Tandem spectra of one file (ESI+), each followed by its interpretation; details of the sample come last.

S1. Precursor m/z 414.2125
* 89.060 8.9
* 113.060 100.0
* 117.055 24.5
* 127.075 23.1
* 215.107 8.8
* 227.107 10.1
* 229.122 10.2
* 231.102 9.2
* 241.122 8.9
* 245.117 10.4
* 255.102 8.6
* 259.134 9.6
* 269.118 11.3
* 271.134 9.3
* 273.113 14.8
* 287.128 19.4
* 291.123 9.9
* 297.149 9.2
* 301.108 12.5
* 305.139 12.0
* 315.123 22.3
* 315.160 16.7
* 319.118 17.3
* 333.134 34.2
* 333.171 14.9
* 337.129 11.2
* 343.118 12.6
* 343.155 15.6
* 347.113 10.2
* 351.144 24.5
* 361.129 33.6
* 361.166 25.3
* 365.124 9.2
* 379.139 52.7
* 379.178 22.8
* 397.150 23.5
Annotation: Ion C20H32NO8+, likely [M+NH4]+ of C20H28O8; structure open. (p = 0.94). It comes off at 288 s.
Peak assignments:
- 89.060: C4H9O2+
- 113.060: C6H9O2+
- 117.055: C5H9O3+
- 127.075: C7H11O2+
- 215.107: C14H15O2+ (loss of C6H17NO6)
- 227.107: C15H15O2+ (loss of C5H17NO6)
- 269.118: C17H17O3+ (loss of C3H15NO5)
- 271.134: C17H19O3+ (loss of C3H13NO5)
- 287.128: C17H19O4+ (loss of C3H13NO4)
- 297.149: C19H21O3+ (loss of CH11NO5)
- 301.108: C17H17O5+ (loss of C3H15NO3)
- 305.139: C17H21O5+ (loss of C3H11NO3)
- 315.123: C18H19O5+ (loss of C2H13NO3)
- 315.160: C19H23O4+ (loss of CH9NO4)
- 319.118: C17H19O6+ (loss of C3H13NO2)
- 333.134: C18H21O6+ (loss of C2H11NO2)
- 333.171: C19H25O5+ (loss of CH7NO3)
- 337.129: C17H21O7+ (loss of C3H11NO)
- 351.144: C18H23O7+ (loss of C2H9NO)

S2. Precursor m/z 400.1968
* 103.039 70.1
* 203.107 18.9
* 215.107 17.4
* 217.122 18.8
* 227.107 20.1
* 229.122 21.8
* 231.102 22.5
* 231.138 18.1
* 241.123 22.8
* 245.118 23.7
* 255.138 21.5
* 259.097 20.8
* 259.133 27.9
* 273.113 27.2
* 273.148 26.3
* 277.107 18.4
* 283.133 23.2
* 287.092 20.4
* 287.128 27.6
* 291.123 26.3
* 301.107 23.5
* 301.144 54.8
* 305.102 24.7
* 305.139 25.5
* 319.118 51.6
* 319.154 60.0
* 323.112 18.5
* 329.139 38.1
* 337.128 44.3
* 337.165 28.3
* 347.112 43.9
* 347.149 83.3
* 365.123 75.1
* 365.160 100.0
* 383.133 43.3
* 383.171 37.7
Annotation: Ion C19H30NO8+, likely [M+NH4]+ of C19H26O8; structure open. (p = 0.98). It comes off at 286 s.
Peak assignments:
- 103.039: C4H7O3+
- 203.107: C13H15O2+ (loss of C6H15NO6)
- 215.107: C14H15O2+ (loss of C5H15NO6)
- 217.122: C14H17O2+ (loss of C5H13NO6)
- 231.138: C15H19O2+ (loss of C4H11NO6)
- 241.123: C16H17O2+ (loss of C3H13NO6)
- 255.138: C17H19O2+ (loss of C2H11NO6)
- 259.133: C16H19O3+ (loss of C3H11NO5)
- 273.113: C16H17O4+ (loss of C3H13NO4)
- 273.148: C17H21O3+ (loss of C2H9NO5)
- 283.133: C18H19O3+ (loss of CH11NO5)
- 287.092: C16H15O5+ (loss of C3H15NO3)
- 287.128: C17H19O4+ (loss of C2H11NO4)
- 291.123: C16H19O5+ (loss of C3H11NO3)
- 301.107: C17H17O5+ (loss of C2H13NO3)
- 301.144: C18H21O4+ (loss of CH9NO4)
- 305.102: C16H17O6+ (loss of C3H13NO2)
- 305.139: C17H21O5+ (loss of C2H9NO3)
- 319.118: C17H19O6+ (loss of C2H11NO2)
- 319.154: C18H23O5+ (loss of CH7NO3)
- 323.112: C16H19O7+ (loss of C3H11NO)
- 329.139: C19H21O5+ (loss of H9NO3)
- 337.128: C17H21O7+ (loss of C2H9NO)
- 337.165: C18H25O6+ (loss of CH5NO2)
- 347.149: C19H23O6+ (loss of 2 H2O + NH3)
- 365.160: C19H25O7+ (loss of H2O + NH3)
- 383.171: C19H27O8+ (loss of NH3)

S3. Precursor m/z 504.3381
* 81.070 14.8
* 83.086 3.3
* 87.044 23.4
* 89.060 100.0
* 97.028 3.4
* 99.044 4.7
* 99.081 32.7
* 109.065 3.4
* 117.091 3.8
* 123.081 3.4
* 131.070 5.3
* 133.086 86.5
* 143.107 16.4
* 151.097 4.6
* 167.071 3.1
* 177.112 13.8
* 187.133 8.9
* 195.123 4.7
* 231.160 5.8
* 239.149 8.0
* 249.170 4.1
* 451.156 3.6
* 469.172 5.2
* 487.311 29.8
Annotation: Ion C22H50NO11+, likely [M+NH4]+ of C22H46O11; structure open. Likely class: Organooxygen compounds. (p = 0.98). It comes off at 296 s.
Peak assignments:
- 81.070: C6H9+
- 87.044: C4H7O2+
- 89.060: C4H9O2+
- 99.044: C5H7O2+
- 99.081: C6H11O+
- 131.070: C6H11O3+
- 133.086: C6H13O3+
- 143.107: C8H15O2+
- 151.097: C6H15O4+
- 177.112: C8H17O4+
- 187.133: C10H19O3+
- 195.123: C8H19O5+
- 231.160: C12H23O4+
- 239.149: C10H23O6+
- 249.170: C12H25O5+
- 487.311: C22H47O11+ (loss of NH3)

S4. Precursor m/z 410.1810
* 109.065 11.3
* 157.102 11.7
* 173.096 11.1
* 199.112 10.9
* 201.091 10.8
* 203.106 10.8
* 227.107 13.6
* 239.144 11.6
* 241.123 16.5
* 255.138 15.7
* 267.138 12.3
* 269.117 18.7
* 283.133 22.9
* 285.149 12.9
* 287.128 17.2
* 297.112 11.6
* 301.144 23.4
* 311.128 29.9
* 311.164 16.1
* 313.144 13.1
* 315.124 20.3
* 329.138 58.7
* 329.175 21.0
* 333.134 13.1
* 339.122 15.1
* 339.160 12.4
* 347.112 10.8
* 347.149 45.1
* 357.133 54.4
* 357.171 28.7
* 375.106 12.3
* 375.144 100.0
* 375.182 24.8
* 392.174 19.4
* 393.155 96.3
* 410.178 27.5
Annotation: Ion formula C20H28NO8+; adduct and structure open. (p = 1.00). It comes off at 288 s.
Peak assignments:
- 109.065: C7H9O+
- 157.102: C12H13+
- 173.096: C12H13O+
- 199.112: C14H15O+
- 201.091: C13H13O2+
- 203.106: C13H15O2+
- 227.107: C15H15O2+ (loss of C5H13NO6)
- 239.144: C17H19O+ (loss of C3H9NO7)
- 241.123: C16H17O2+ (loss of C4H11NO6)
- 255.138: C17H19O2+ (loss of C3H9NO6)
- 267.138: C18H19O2+ (loss of C2H9NO6)
- 269.117: C17H17O3+ (loss of C3H11NO5)
- 283.133: C18H19O3+ (loss of C2H9NO5)
- 285.149: C18H21O3+ (loss of C2H7NO5)
- 287.128: C17H19O4+ (loss of C3H9NO4)
- 297.112: C18H17O4+ (loss of C2H11NO4)
- 301.144: C18H21O4+ (loss of C2H7NO4)
- 311.128: C19H19O4+ (loss of CH9NO4)
- 313.144: C19H21O4+ (loss of CH7NO4)
- 315.124: C18H19O5+ (loss of C2H9NO3)
- 329.138: C19H21O5+ (loss of CH7NO3)
- 333.134: C18H21O6+ (loss of C2H7NO2)
- 339.122: C20H19O5+ (loss of H9NO3)
- 347.112: C18H19O7+ (loss of C2H9NO)
- 347.149: C19H23O6+ (loss of CH5NO2)
- 357.133: C20H21O6+ (loss of 2 H2O + NH3)
- 375.144: C20H23O7+ (loss of H2O + NH3)
- 393.155: C20H25O8+ (loss of NH3)
- 410.178: precursor

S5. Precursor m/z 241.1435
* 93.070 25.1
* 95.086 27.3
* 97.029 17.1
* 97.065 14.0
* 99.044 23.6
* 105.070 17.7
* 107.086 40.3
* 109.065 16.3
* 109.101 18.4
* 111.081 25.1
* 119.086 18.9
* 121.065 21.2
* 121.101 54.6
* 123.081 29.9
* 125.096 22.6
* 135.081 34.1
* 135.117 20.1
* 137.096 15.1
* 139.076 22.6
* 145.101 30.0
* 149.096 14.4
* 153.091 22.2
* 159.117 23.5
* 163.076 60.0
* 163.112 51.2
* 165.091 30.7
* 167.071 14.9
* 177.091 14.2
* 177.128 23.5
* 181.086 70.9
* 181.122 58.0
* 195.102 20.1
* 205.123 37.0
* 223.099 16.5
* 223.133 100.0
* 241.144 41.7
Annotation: Ion C13H21O4+, likely [M+H]+ of C13H20O4; structure open. (p = 0.94). It comes off at 298 s.
Peak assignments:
- 93.070: C7H9+ (loss of C6H12O4)
- 95.086: C7H11+ (loss of C6H10O4)
- 97.029: C5H5O2+ (loss of C8H16O2)
- 97.065: C6H9O+ (loss of C7H12O3)
- 99.044: C5H7O2+ (loss of C8H14O2)
- 105.070: C8H9+ (loss of C5H12O4)
- 107.086: C8H11+ (loss of C5H10O4)
- 109.065: C7H9O+ (loss of C6H12O3)
- 109.101: C8H13+ (loss of C5H8O4)
- 111.081: C7H11O+ (loss of C6H10O3)
- 119.086: C9H11+ (loss of C4H10O4)
- 121.065: C8H9O+ (loss of C5H12O3)
- 121.101: C9H13+ (loss of C4H8O4)
- 123.081: C8H11O+ (loss of C5H10O3)
- 125.096: C8H13O+ (loss of C5H8O3)
- 135.081: C9H11O+ (loss of C4H10O3)
- 135.117: C10H15+ (loss of C3H6O4)
- 137.096: C9H13O+ (loss of C4H8O3)
- 139.076: C8H11O2+ (loss of C5H10O2)
- 149.096: C10H13O+ (loss of C3H8O3)
- 153.091: C9H13O2+ (loss of C4H8O2)
- 159.117: C12H15+ (loss of CH6O4)
- 163.076: C10H11O2+ (loss of C3H10O2)
- 163.112: C11H15O+ (loss of C2H6O3)
- 165.091: C10H13O2+ (loss of C3H8O2)
- 167.071: C9H11O3+ (loss of C4H10O)
- 177.091: C11H13O2+ (loss of C2H8O2)
- 177.128: C12H17O+ (loss of CH2O2 + H2O)
- 181.086: C10H13O3+ (loss of C3H8O)
- 181.122: C11H17O2+ (loss of C2H4O2)
- 195.102: C11H15O3+ (loss of C2H6O)
- 205.123: C13H17O2+ (loss of 2 H2O)
- 223.133: C13H19O3+ (loss of H2O)
- 241.144: precursor

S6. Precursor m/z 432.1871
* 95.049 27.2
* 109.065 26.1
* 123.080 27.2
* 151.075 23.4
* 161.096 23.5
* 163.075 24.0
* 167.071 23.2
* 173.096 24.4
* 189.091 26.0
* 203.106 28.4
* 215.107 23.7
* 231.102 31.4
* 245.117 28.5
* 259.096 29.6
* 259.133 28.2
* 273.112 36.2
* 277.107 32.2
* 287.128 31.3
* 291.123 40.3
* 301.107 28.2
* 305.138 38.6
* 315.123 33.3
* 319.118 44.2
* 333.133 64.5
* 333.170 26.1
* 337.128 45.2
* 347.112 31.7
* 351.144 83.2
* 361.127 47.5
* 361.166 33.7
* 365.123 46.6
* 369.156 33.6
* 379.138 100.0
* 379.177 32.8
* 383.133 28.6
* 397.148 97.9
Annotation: Ion C19H30NO10+, likely [M+NH4]+ of C19H26O10; structure open. (p = 0.92). It comes off at 287 s.
Peak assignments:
- 95.049: C6H7O+
- 109.065: C7H9O+
- 123.080: C8H11O+
- 151.075: C9H11O2+
- 161.096: C11H13O+
- 163.075: C10H11O2+
- 167.071: C9H11O3+
- 173.096: C12H13O+
- 189.091: C12H13O2+
- 203.106: C13H15O2+
- 215.107: C14H15O2+
- 231.102: C14H15O3+
- 259.133: C16H19O3+ (loss of C3H11NO7)
- 273.112: C16H17O4+ (loss of C3H13NO6)
- 287.128: C17H19O4+ (loss of C2H11NO6)
- 291.123: C16H19O5+ (loss of C3H11NO5)
- 301.107: C17H17O5+ (loss of C2H13NO5)
- 305.138: C17H21O5+ (loss of C2H9NO5)
- 315.123: C18H19O5+ (loss of CH11NO5)
- 319.118: C17H19O6+ (loss of C2H11NO4)
- 333.133: C18H21O6+ (loss of CH9NO4)
- 337.128: C17H21O7+ (loss of C2H9NO3)
- 347.112: C18H19O7+ (loss of CH11NO3)
- 351.144: C18H23O7+ (loss of CH7NO3)
- 361.127: C19H21O7+ (loss of H9NO3)
- 365.123: C18H21O8+ (loss of CH9NO2)
- 379.138: C19H23O8+ (loss of 2 H2O + NH3)

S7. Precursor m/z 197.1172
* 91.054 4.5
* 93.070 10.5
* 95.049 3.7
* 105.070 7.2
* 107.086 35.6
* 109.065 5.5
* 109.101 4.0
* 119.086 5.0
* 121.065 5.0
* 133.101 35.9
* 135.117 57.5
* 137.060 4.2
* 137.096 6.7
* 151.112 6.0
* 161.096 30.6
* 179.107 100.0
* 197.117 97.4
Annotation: [M+H]+ of Loliolide (C11H16O3); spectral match. CC1(C)CC(O)CC2(C)OC(=O)C=C12. Class: Organoheterocyclic compounds / Benzofurans. It comes off at 294 s.
Peak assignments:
- 91.054: C7H7+ (loss of C4H10O3)
- 93.070: C7H9+ (loss of C4H8O3)
- 95.049: C6H7O+ (loss of C5H10O2)
- 105.070: C8H9+ (loss of C3H8O3)
- 107.086: C8H11+ (loss of C3H6O3)
- 109.065: C7H9O+ (loss of C4H8O2)
- 109.101: C8H13+ (loss of C3H4O3)
- 119.086: C9H11+ (loss of C2H6O3)
- 121.065: C8H9O+ (loss of C3H8O2)
- 133.101: C10H13+ (loss of CH2O2 + H2O)
- 135.117: C10H15+ (loss of CH2O3)
- 137.060: C8H9O2+ (loss of C3H8O)
- 137.096: C9H13O+ (loss of C2H4O2)
- 151.112: C10H15O+ (loss of CH2O2)
- 161.096: C11H13O+ (loss of 2 H2O)
- 179.107: C11H15O2+ (loss of H2O)
- 197.117: precursor

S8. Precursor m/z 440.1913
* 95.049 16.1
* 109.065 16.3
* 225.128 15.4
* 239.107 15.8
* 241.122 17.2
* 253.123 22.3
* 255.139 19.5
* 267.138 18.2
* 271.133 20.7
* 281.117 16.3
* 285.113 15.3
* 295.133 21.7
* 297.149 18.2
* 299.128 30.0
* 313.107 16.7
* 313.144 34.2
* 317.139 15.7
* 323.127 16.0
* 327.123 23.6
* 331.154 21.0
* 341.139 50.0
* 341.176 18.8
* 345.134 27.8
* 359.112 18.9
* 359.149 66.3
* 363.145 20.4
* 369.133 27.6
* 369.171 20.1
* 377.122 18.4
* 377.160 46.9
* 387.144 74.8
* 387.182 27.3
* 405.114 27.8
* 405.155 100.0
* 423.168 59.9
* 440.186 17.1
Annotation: Ion C21H30NO9+, likely [M+NH4]+ of C21H26O9; structure open. (p = 0.97). It comes off at 285 s.
Peak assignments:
- 95.049: C6H7O+
- 109.065: C7H9O+
- 225.128: C16H17O+
- 239.107: C16H15O2+
- 241.122: C16H17O2+ (loss of C5H13NO7)
- 255.139: C17H19O2+ (loss of C4H11NO7)
- 267.138: C18H19O2+ (loss of C3H11NO7)
- 271.133: C17H19O3+ (loss of C4H11NO6)
- 281.117: C18H17O3+ (loss of C3H13NO6)
- 295.133: C19H19O3+ (loss of C2H11NO6)
- 297.149: C19H21O3+ (loss of C2H9NO6)
- 299.128: C18H19O4+ (loss of C3H11NO5)
- 313.107: C18H17O5+ (loss of C3H13NO4)
- 313.144: C19H21O4+ (loss of C2H9NO5)
- 317.139: C18H21O5+ (loss of C3H9NO4)
- 323.127: C20H19O4+ (loss of CH11NO5)
- 327.123: C19H19O5+ (loss of C2H11NO4)
- 331.154: C19H23O5+ (loss of C2H7NO4)
- 341.139: C20H21O5+ (loss of CH9NO4)
- 345.134: C19H21O6+ (loss of C2H9NO3)
- 359.149: C20H23O6+ (loss of CH7NO3)
- 363.145: C19H23O7+ (loss of C2H7NO2)
- 369.133: C21H21O6+ (loss of H9NO3)
- 377.160: C20H25O7+ (loss of CH5NO2)
- 387.144: C21H23O7+ (loss of 2 H2O + NH3)
- 405.155: C21H25O8+ (loss of H2O + NH3)

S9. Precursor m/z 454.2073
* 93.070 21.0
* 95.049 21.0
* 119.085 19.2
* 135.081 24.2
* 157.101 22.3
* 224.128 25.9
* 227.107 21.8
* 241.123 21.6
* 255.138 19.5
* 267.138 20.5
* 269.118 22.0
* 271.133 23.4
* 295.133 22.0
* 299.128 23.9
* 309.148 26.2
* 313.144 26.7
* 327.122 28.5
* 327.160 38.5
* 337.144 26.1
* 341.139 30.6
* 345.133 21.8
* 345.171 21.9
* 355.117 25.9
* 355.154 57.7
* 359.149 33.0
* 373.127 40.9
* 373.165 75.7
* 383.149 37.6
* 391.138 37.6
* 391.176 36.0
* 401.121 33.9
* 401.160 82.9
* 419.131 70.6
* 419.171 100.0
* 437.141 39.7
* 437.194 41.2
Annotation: Ion formula C22H32NO9+; adduct and structure open. (p = 0.99). It comes off at 296 s.
Peak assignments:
- 93.070: C7H9+
- 95.049: C6H7O+
- 119.085: C9H11+
- 135.081: C9H11O+
- 157.101: C12H13+
- 224.128: C12H18NO3+
- 227.107: C15H15O2+
- 241.123: C16H17O2+
- 255.138: C17H19O2+ (loss of C5H13NO7)
- 271.133: C17H19O3+ (loss of C5H13NO6)
- 295.133: C19H19O3+ (loss of C3H13NO6)
- 309.148: C20H21O3+ (loss of C2H11NO6)
- 313.144: C19H21O4+ (loss of C3H11NO5)
- 327.122: C19H19O5+ (loss of C3H13NO4)
- 327.160: C20H23O4+ (loss of C2H9NO5)
- 337.144: C21H21O4+ (loss of CH11NO5)
- 341.139: C20H21O5+ (loss of C2H11NO4)
- 345.133: C19H21O6+ (loss of C3H11NO3)
- 345.171: C20H25O5+ (loss of C2H7NO4)
- 355.154: C21H23O5+ (loss of CH9NO4)
- 359.149: C20H23O6+ (loss of C2H9NO3)
- 373.127: C20H21O7+ (loss of C2H11NO2)
- 373.165: C21H25O6+ (loss of CH7NO3)
- 383.149: C22H23O6+ (loss of H9NO3)
- 391.138: C20H23O8+ (loss of C2H9NO)
- 391.176: C21H27O7+ (loss of CH5NO2)
- 401.160: C22H25O7+ (loss of 2 H2O + NH3)
- 419.171: C22H27O8+ (loss of H2O + NH3)

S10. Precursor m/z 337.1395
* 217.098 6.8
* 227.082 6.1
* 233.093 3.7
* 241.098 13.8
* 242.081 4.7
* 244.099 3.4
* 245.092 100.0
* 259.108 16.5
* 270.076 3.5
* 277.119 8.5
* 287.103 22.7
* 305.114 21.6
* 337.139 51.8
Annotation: Ion formula C16H21N2O6+; adduct and structure open. (p = 0.94). It comes off at 289 s.
Peak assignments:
- 217.098: C12H13N2O2+ (loss of C4H8O4)
- 227.082: C13H11N2O2+ (loss of C3H10O4)
- 241.098: C14H13N2O2+ (loss of C2H8O4)
- 242.081: C14H12NO3+ (loss of C2H9NO3)
- 245.092: C13H13N2O3+ (loss of C3H8O3)
- 259.108: C14H15N2O3+ (loss of C2H6O3)
- 277.119: C14H17N2O4+ (loss of C2H4O2)
- 287.103: C15H15N2O4+ (loss of CH6O2)
- 305.114: C15H17N2O5+ (loss of CH4O)
- 337.139: precursor

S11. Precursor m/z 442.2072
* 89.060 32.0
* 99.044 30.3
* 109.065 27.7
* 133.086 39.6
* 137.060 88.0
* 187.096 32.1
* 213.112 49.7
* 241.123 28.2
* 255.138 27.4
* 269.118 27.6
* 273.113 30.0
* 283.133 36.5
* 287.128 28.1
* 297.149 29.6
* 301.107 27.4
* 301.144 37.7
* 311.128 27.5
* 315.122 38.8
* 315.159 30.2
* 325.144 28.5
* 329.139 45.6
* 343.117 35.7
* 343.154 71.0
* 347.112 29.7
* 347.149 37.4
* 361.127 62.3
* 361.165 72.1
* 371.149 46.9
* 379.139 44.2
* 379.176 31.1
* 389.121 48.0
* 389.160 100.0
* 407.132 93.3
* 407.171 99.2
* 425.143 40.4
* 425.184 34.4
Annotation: Ion C21H32NO9+, likely [M+NH4]+ of C21H28O9; structure open. (p = 1.00). It comes off at 297 s.
Peak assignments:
- 89.060: C4H9O2+
- 99.044: C5H7O2+
- 109.065: C7H9O+
- 133.086: C6H13O3+
- 137.060: C8H9O2+
- 187.096: C9H15O4+
- 213.112: C11H17O4+
- 241.123: C16H17O2+
- 283.133: C18H19O3+ (loss of C3H13NO6)
- 297.149: C19H21O3+ (loss of C2H11NO6)
- 301.144: C18H21O4+ (loss of C3H11NO5)
- 311.128: C19H19O4+ (loss of C2H13NO5)
- 315.122: C18H19O5+ (loss of C3H13NO4)
- 315.159: C19H23O4+ (loss of C2H9NO5)
- 325.144: C20H21O4+ (loss of CH11NO5)
- 329.139: C19H21O5+ (loss of C2H11NO4)
- 343.117: C19H19O6+ (loss of C2H13NO3)
- 343.154: C20H23O5+ (loss of CH9NO4)
- 347.112: C18H19O7+ (loss of C3H13NO2)
- 347.149: C19H23O6+ (loss of C2H9NO3)
- 361.165: C20H25O6+ (loss of CH7NO3)
- 371.149: C21H23O6+ (loss of H9NO3)
- 379.139: C19H23O8+ (loss of C2H9NO)
- 379.176: C20H27O7+ (loss of CH5NO2)
- 389.160: C21H25O7+ (loss of 2 H2O + NH3)
- 407.171: C21H27O8+ (loss of H2O + NH3)

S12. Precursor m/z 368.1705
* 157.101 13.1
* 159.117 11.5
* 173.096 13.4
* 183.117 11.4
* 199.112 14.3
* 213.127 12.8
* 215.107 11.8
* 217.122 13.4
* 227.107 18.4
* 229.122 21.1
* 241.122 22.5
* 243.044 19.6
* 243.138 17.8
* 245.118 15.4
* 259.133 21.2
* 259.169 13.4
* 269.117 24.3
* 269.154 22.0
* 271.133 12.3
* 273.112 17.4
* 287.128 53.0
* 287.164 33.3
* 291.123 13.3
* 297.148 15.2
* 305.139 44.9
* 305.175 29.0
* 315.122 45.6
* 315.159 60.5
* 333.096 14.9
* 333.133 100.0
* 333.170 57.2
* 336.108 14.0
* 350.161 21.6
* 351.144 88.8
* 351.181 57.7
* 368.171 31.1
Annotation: Ion formula C18H26NO7+; adduct and structure open. (p = 1.00). It comes off at 295 s.
Peak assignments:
- 157.101: C12H13+
- 159.117: C12H15+
- 173.096: C12H13O+ (loss of C6H13NO6)
- 183.117: C14H15+ (loss of C4H11NO7)
- 199.112: C14H15O+ (loss of C4H11NO6)
- 213.127: C15H17O+ (loss of C3H9NO6)
- 215.107: C14H15O2+ (loss of C4H11NO5)
- 217.122: C14H17O2+ (loss of C4H9NO5)
- 227.107: C15H15O2+ (loss of C3H11NO5)
- 229.122: C15H17O2+ (loss of C3H9NO5)
- 241.122: C16H17O2+ (loss of C2H9NO5)
- 243.138: C16H19O2+ (loss of C2H7NO5)
- 245.118: C15H17O3+ (loss of C3H9NO4)
- 259.133: C16H19O3+ (loss of C2H7NO4)
- 259.169: C17H23O2+ (loss of CH3NO5)
- 269.117: C17H17O3+ (loss of CH9NO4)
- 271.133: C17H19O3+ (loss of CH7NO4)
- 273.112: C16H17O4+ (loss of C2H9NO3)
- 287.128: C17H19O4+ (loss of CH7NO3)
- 291.123: C16H19O5+ (loss of C2H7NO2)
- 305.139: C17H21O5+ (loss of CH5NO2)
- 315.122: C18H19O5+ (loss of 2 H2O + NH3)
- 333.133: C18H21O6+ (loss of H2O + NH3)
- 350.161: C18H24NO6+ (loss of H2O)
- 351.144: C18H23O7+ (loss of NH3)
- 368.171: precursor

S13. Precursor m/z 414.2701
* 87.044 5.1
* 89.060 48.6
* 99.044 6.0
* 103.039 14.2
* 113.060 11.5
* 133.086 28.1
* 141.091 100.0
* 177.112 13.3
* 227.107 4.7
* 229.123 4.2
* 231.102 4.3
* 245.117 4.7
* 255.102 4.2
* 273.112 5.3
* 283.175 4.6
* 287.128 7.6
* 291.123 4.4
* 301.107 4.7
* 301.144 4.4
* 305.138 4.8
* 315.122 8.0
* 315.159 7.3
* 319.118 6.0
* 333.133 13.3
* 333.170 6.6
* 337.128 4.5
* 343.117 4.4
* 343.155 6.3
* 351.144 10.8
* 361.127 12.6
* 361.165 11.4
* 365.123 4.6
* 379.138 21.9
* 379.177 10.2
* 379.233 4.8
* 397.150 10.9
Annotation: Ion C18H40NO9+, likely [M+NH4]+ of C18H36O9; structure open. (p = 0.98). It comes off at 301 s.
Peak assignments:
- 87.044: C4H7O2+
- 89.060: C4H9O2+
- 99.044: C5H7O2+
- 103.039: C4H7O3+
- 113.060: C6H9O2+
- 133.086: C6H13O3+
- 141.091: C8H13O2+
- 177.112: C8H17O4+
- 227.107: C15H15O2+ (loss of C3H25NO7)
- 283.175: C12H27O7+ (loss of C6H13NO2)
- 379.233: C18H35O8+ (loss of H2O + NH3)

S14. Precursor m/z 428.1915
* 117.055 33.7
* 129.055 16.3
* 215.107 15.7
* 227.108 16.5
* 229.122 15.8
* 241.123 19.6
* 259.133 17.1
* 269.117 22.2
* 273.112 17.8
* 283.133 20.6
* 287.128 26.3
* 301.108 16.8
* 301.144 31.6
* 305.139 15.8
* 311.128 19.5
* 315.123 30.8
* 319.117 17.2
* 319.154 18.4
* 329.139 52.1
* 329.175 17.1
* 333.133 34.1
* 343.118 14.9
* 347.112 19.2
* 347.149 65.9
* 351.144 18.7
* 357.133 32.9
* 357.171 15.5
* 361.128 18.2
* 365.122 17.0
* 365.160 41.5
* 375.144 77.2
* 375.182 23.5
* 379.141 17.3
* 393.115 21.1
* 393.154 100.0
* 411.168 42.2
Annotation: Ion C20H30NO9+, likely [M+NH4]+ of C20H26O9; structure open. (p = 0.99). It comes off at 300 s.
Peak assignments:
- 117.055: C5H9O3+
- 129.055: C6H9O3+
- 215.107: C14H15O2+
- 227.108: C15H15O2+
- 229.122: C15H17O2+ (loss of C5H13NO7)
- 259.133: C16H19O3+ (loss of C4H11NO6)
- 269.117: C17H17O3+ (loss of C3H13NO6)
- 283.133: C18H19O3+ (loss of C2H11NO6)
- 287.128: C17H19O4+ (loss of C3H11NO5)
- 301.108: C17H17O5+ (loss of C3H13NO4)
- 301.144: C18H21O4+ (loss of C2H9NO5)
- 305.139: C17H21O5+ (loss of C3H9NO4)
- 311.128: C19H19O4+ (loss of CH11NO5)
- 315.123: C18H19O5+ (loss of C2H11NO4)
- 319.117: C17H19O6+ (loss of C3H11NO3)
- 319.154: C18H23O5+ (loss of C2H7NO4)
- 329.139: C19H21O5+ (loss of CH9NO4)
- 333.133: C18H21O6+ (loss of C2H9NO3)
- 343.118: C19H19O6+ (loss of CH11NO3)
- 347.112: C18H19O7+ (loss of C2H11NO2)
- 347.149: C19H23O6+ (loss of CH7NO3)
- 351.144: C18H23O7+ (loss of C2H7NO2)
- 357.133: C20H21O6+ (loss of H9NO3)
- 361.128: C19H21O7+ (loss of CH9NO2)
- 365.160: C19H25O7+ (loss of CH5NO2)
- 375.144: C20H23O7+ (loss of 2 H2O + NH3)
- 393.154: C20H25O8+ (loss of H2O + NH3)

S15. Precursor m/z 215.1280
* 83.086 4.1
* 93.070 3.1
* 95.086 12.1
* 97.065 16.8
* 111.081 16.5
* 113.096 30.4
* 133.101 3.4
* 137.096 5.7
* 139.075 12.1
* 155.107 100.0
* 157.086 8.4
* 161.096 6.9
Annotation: Ion formula C11H19O4+; adduct and structure open. Likely class: Keto acids and derivatives. (p = 1.00). It comes off at 290 s.
Peak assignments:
- 83.086: C6H11+ (loss of C5H8O4)
- 95.086: C7H11+ (loss of C4H8O4)
- 97.065: C6H9O+ (loss of C5H10O3)
- 111.081: C7H11O+ (loss of C4H8O3)
- 113.096: C7H13O+ (loss of C4H6O3)
- 137.096: C9H13O+ (loss of C2H6O3)
- 139.075: C8H11O2+ (loss of C3H8O2)
- 155.107: C9H15O2+ (loss of C2H4O2)
- 157.086: C8H13O3+ (loss of C3H6O)
- 161.096: C11H13O+ (loss of 3 H2O)

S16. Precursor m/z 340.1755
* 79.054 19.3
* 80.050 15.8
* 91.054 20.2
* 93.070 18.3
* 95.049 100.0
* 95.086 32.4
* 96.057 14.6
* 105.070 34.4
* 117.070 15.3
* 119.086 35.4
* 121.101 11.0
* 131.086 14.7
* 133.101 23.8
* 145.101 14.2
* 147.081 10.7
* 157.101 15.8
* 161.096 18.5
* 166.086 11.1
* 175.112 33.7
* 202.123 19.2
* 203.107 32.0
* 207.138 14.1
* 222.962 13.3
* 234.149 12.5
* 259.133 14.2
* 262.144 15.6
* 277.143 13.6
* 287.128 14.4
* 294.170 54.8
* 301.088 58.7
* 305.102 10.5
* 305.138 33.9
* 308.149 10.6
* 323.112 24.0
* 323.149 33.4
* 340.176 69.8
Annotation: Ion formula C17H26NO6+; adduct and structure open. (p = 1.00). It comes off at 300 s.
Peak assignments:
- 79.054: C6H7+
- 91.054: C7H7+
- 93.070: C7H9+
- 95.049: C6H7O+
- 95.086: C7H11+
- 105.070: C8H9+
- 117.070: C9H9+
- 119.086: C9H11+
- 121.101: C9H13+
- 131.086: C10H11+
- 133.101: C10H13+
- 147.081: C10H11O+ (loss of C7H15NO5)
- 157.101: C12H13+ (loss of C5H13NO6)
- 161.096: C11H13O+ (loss of C6H13NO5)
- 166.086: C9H12NO2+ (loss of C8H14O4)
- 175.112: C12H15O+ (loss of C5H11NO5)
- 202.123: C13H16NO+ (loss of C4H10O5)
- 203.107: C13H15O2+ (loss of C4H11NO4)
- 207.138: C13H19O2+ (loss of C4H7NO4)
- 234.149: C14H20NO2+ (loss of C3H6O4)
- 259.133: C16H19O3+ (loss of CH7NO3)
- 262.144: C15H20NO3+ (loss of C2H6O3)
- 277.143: C16H21O4+ (loss of CH5NO2)
- 287.128: C17H19O4+ (loss of 2 H2O + NH3)
- 294.170: C16H24NO4+ (loss of CH2O2)
- 305.138: C17H21O5+ (loss of H2O + NH3)
- 308.149: C16H22NO5+ (loss of CH4O)
- 323.149: C17H23O6+ (loss of NH3)
- 340.176: precursor

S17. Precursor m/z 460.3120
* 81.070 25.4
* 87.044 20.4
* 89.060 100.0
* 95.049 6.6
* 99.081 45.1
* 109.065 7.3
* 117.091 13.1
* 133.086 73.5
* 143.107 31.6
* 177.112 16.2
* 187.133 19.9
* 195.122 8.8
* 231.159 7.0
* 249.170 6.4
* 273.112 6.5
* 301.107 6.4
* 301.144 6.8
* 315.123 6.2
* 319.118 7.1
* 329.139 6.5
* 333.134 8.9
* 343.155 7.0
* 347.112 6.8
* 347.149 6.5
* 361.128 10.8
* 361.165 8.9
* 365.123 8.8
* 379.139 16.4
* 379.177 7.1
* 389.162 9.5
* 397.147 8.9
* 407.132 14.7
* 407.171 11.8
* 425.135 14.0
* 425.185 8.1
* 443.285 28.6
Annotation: Ion C20H46NO10+, likely [M+NH4]+ of C20H42O10; structure open. Likely class: Organooxygen compounds. (p = 0.93). It comes off at 287 s.
Peak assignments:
- 81.070: C6H9+
- 87.044: C4H7O2+
- 89.060: C4H9O2+
- 95.049: C6H7O+
- 99.081: C6H11O+
- 109.065: C7H9O+
- 117.091: C6H13O2+
- 133.086: C6H13O3+
- 143.107: C8H15O2+
- 177.112: C8H17O4+
- 187.133: C10H19O3+
- 195.122: C8H19O5+
- 231.159: C12H23O4+
- 249.170: C12H25O5+
- 443.285: C20H43O10+ (loss of NH3)

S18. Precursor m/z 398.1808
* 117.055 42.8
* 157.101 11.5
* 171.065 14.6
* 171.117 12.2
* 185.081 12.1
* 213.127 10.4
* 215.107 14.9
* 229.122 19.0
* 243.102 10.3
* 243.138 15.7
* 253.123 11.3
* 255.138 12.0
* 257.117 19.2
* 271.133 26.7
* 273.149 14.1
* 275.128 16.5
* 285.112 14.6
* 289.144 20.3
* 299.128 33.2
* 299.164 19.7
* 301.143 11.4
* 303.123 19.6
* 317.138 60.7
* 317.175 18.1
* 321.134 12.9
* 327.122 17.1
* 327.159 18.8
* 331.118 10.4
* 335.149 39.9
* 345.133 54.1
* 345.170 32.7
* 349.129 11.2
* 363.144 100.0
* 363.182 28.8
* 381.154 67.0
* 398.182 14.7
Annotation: Ion C19H28NO8+, likely [M+NH4]+ of C19H24O8; structure open. (p = 0.98). It comes off at 298 s.
Peak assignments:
- 117.055: C5H9O3+
- 157.101: C12H13+
- 171.065: C8H11O4+
- 171.117: C13H15+
- 185.081: C9H13O4+
- 213.127: C15H17O+ (loss of C4H11NO7)
- 215.107: C14H15O2+ (loss of C5H13NO6)
- 229.122: C15H17O2+ (loss of C4H11NO6)
- 243.138: C16H19O2+ (loss of C3H9NO6)
- 253.123: C17H17O2+ (loss of C2H11NO6)
- 255.138: C17H19O2+ (loss of C2H9NO6)
- 257.117: C16H17O3+ (loss of C3H11NO5)
- 271.133: C17H19O3+ (loss of C2H9NO5)
- 273.149: C17H21O3+ (loss of C2H7NO5)
- 275.128: C16H19O4+ (loss of C3H9NO4)
- 285.112: C17H17O4+ (loss of C2H11NO4)
- 289.144: C17H21O4+ (loss of C2H7NO4)
- 299.128: C18H19O4+ (loss of CH9NO4)
- 301.143: C18H21O4+ (loss of CH7NO4)
- 303.123: C17H19O5+ (loss of C2H9NO3)
- 317.138: C18H21O5+ (loss of CH7NO3)
- 321.134: C17H21O6+ (loss of C2H7NO2)
- 327.122: C19H19O5+ (loss of H9NO3)
- 331.118: C18H19O6+ (loss of CH9NO2)
- 335.149: C18H23O6+ (loss of CH5NO2)
- 345.133: C19H21O6+ (loss of 2 H2O + NH3)
- 349.129: C18H21O7+ (loss of CH7NO)
- 363.144: C19H23O7+ (loss of H2O + NH3)
- 381.154: C19H25O8+ (loss of NH3)
- 398.182: precursor

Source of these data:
Source given for the study: Ocean Environmental Samples
Instrument: Q Exactive
This injection: method: Q Exactive
Study: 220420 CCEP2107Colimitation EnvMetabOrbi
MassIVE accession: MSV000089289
